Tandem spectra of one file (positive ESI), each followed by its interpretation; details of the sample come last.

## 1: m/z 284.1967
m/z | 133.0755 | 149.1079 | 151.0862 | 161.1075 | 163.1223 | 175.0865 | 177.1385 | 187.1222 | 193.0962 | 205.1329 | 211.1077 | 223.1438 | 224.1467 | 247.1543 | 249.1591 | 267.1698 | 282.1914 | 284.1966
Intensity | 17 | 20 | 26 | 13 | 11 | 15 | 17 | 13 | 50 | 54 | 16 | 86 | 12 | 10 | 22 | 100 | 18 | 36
assignment | C8H9N2+ | C9H13N2+ | C8H11N2O+ | - | C10H15N2+ | - | C11H17N2+ | C12H15N2+ loss of C2H11NO3 | - | C12H17N2O+ loss of C2H9NO2 | C10H15N2O3+ loss of C4H11N | C12H19N2O2+ loss of C2H7NO | - | - | C14H21N2O2+ loss of H2O + NH3 | C14H23N2O3+ loss of NH3 | - | -
Result: Tentative composition C14H26N3O3+. Retention time: 0.8 min.

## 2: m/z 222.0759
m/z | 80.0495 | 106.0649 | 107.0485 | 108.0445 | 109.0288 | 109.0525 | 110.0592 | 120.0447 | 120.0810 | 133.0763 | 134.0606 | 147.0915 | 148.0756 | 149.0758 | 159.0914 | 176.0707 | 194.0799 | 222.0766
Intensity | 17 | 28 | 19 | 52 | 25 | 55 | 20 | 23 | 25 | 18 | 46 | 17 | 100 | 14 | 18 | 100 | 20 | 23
assignment | C5H6N+ | C7H8N+ | C7H7O+ | C6H6NO+ | C6H5O2+ | - | C6H8NO+ | C7H6NO+ | C8H10N+ | - | C8H8NO+ loss of C3H4O3 | - | C9H10NO+ loss of C2H2O3 | - | - | C10H10NO2+ loss of CH2O2 | C10H12NO3+ loss of CO | C11H12NO4+ (precursor)
Result: The ion is C11H12NO4+. Retention time: 0.8 min.

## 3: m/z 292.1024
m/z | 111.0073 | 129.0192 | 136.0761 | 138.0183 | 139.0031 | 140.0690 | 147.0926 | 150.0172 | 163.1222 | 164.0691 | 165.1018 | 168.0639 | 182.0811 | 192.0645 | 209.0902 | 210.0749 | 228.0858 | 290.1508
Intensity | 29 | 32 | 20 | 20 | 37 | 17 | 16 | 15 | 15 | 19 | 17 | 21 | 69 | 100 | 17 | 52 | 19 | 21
assignment | C5H3O3+ | C5H5O4+ | C8H10NO+ | C6H4NO3+ | - | C7H10NO2+ | - | C7H4NO3+ | - | C9H10NO2+ | - | C8H10NO3+ | C9H12NO3+ | C10H10NO3+ | - | C10H12NO4+ loss of CH6O4 | C10H14NO5+ loss of CH2O2 + H2O | -
Result: Likely formula C11H17NO8 ([M+H]+, ion C11H18NO8+). Class: Carboxylic acids and derivatives. Retention time: 0.8 min.

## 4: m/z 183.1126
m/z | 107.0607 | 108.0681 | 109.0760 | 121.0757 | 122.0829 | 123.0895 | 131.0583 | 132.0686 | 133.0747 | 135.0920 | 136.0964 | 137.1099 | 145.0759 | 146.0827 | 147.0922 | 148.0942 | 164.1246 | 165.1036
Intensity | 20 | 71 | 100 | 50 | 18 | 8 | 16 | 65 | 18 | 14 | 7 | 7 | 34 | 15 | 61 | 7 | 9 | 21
assignment | C6H7N2+ loss of C3H8O2 | - | C6H9N2+ loss of C3H6O2 | C7H9N2+ loss of C2H6O2 | - | - | - | - | - | - | - | - | - | - | - | - | - | -
Result: Likely formula C9H14N2O2 ([M+H]+, ion C9H15N2O2+). Class: Diazines. Retention time: 0.9 min.

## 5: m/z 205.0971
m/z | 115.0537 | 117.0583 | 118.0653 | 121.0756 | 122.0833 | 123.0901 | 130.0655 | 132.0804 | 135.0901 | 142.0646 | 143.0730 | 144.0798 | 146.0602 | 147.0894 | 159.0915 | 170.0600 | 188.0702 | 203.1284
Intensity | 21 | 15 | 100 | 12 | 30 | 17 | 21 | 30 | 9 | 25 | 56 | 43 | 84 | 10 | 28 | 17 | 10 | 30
assignment | C9H7+ loss of C2H6N2O2 | - | C8H8N+ loss of C3H5NO2 | - | - | - | C9H8N+ loss of C2H5NO2 | C9H10N+ loss of C2H3NO2 | - | C10H8N+ loss of CH5NO2 | - | C10H10N+ loss of CH3NO2 | C9H8NO+ loss of C2H5NO | - | C10H11N2+ loss of CH2O2 | C11H8NO+ loss of H2O + NH3 | C11H10NO2+ loss of NH3 | -
Result: Level 3: C11H12N2O2 | [M+H]+ | Tryptophan or isomer | NC(Cc1c[nH]c2ccccc12)C(=O)O. (Organoheterocyclic compounds > Indoles and derivatives). Retention time: 0.9 min.

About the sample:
Organism: Solanum tuberosum
MS platform: maXis
Preparation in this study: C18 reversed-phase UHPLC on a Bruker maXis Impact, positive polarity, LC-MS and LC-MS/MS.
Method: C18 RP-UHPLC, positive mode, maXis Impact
Title: Food potato 2018
MassIVE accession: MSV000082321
